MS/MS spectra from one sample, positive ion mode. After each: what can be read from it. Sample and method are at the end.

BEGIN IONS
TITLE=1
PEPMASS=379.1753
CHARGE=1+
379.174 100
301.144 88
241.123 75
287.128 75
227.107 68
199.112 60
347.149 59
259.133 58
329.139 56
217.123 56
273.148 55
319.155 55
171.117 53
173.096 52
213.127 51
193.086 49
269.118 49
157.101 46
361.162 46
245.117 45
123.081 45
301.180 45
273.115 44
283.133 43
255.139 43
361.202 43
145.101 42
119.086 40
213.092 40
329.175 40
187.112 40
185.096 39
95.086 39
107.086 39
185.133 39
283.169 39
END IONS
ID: Composition C20H27O7+; not identified further. RT 489 s.
Annotated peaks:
95.086 C7H11+
107.086 C8H11+
119.086 C9H11+
123.081 C8H11O+
157.101 C12H13+
171.117 C13H15+
173.096 C12H13O+
185.096 C13H13O+
185.133 C14H17+
187.112 C13H15O+
193.086 C11H13O3+
199.112 C14H15O+
213.092 C14H13O2+
213.127 C15H17O+
217.123 C14H17O2+
227.107 C15H15O2+
241.123 C16H17O2+
245.117 C15H17O3+
255.139 C17H19O2+
259.133 C16H19O3+
269.118 C17H17O3+
273.148 C17H21O3+
283.133 C18H19O3+ (loss of C2H8O4)
283.169 C19H23O2+ (loss of CH4O5)
287.128 C17H19O4+ (loss of C3H8O3)
301.144 C18H21O4+ (loss of C2H6O3)
301.180 C19H25O3+ (loss of CH2O4)
319.155 C18H23O5+ (loss of C2H4O2)
329.139 C19H21O5+ (loss of CH6O2)
347.149 C19H23O6+ (loss of CH4O)
379.174 C20H27O7+ (precursor)

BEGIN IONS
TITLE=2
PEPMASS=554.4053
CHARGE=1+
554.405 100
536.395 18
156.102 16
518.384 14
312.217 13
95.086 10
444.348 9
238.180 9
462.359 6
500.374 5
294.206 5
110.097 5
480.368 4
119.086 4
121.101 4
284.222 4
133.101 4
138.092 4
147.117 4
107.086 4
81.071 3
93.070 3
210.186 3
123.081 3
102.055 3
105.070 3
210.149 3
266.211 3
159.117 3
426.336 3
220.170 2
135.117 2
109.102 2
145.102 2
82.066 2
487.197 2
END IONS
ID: Likely formula C31H55NO7 ([M+H]+, ion C31H56NO7+). RT 489 s.
Annotated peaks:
81.071 C6H9+
82.066 C5H8N+
93.070 C7H9+
95.086 C7H11+
102.055 C4H8NO2+
105.070 C8H9+
107.086 C8H11+
109.102 C8H13+
110.097 C7H12N+
119.086 C9H11+
121.101 C9H13+
123.081 C8H11O+
133.101 C10H13+
135.117 C10H15+
138.092 C8H12NO+
147.117 C11H15+
156.102 C8H14NO2+
159.117 C12H15+
210.149 C12H20NO2+
210.186 C13H24NO+
220.170 C14H22NO+
238.180 C14H24NO2+
266.211 C16H28NO2+
284.222 C16H30NO3+
312.217 C17H30NO4+
444.348 C28H46NO3+
462.359 C28H48NO4+ (loss of C3H8O3)
500.374 C31H50NO4+ (loss of 3 H2O)
518.384 C31H52NO5+ (loss of 2 H2O)
536.395 C31H54NO6+ (loss of H2O)
554.405 C31H56NO7+ (precursor)

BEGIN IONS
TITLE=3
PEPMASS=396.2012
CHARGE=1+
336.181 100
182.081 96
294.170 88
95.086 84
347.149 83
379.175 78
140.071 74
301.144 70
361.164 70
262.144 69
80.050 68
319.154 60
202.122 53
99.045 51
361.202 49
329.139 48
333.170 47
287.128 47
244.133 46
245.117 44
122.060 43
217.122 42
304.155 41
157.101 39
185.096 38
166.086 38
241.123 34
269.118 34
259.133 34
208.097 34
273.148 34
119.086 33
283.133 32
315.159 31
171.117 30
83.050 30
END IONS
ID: Composition C20H30NO7+; not identified further. RT 488 s.
Annotated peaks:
83.050 C5H7O+
95.086 C7H11+
99.045 C5H7O2+
119.086 C9H11+
157.101 C12H13+
166.086 C9H12NO2+
171.117 C13H15+
182.081 C9H12NO3+
185.096 C13H13O+
202.122 C13H16NO+
208.097 C11H14NO3+
217.122 C14H17O2+
245.117 C15H17O3+
259.133 C16H19O3+
262.144 C15H20NO3+
269.118 C17H17O3+
273.148 C17H21O3+
283.133 C18H19O3+
287.128 C17H19O4+
294.170 C16H24NO4+
301.144 C18H21O4+ (loss of C2H9NO3)
304.155 C17H22NO4+ (loss of C3H8O3)
315.159 C19H23O4+ (loss of CH7NO3)
319.154 C18H23O5+ (loss of C2H7NO2)
329.139 C19H21O5+ (loss of CH9NO2)
333.170 C19H25O5+ (loss of CH5NO2)
336.181 C18H26NO5+ (loss of C2H4O2)
347.149 C19H23O6+ (loss of CH7NO)
379.175 C20H27O7+ (loss of NH3)

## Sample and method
Source given for the study: environmental samples
MS platform: Q Exactive
Preparation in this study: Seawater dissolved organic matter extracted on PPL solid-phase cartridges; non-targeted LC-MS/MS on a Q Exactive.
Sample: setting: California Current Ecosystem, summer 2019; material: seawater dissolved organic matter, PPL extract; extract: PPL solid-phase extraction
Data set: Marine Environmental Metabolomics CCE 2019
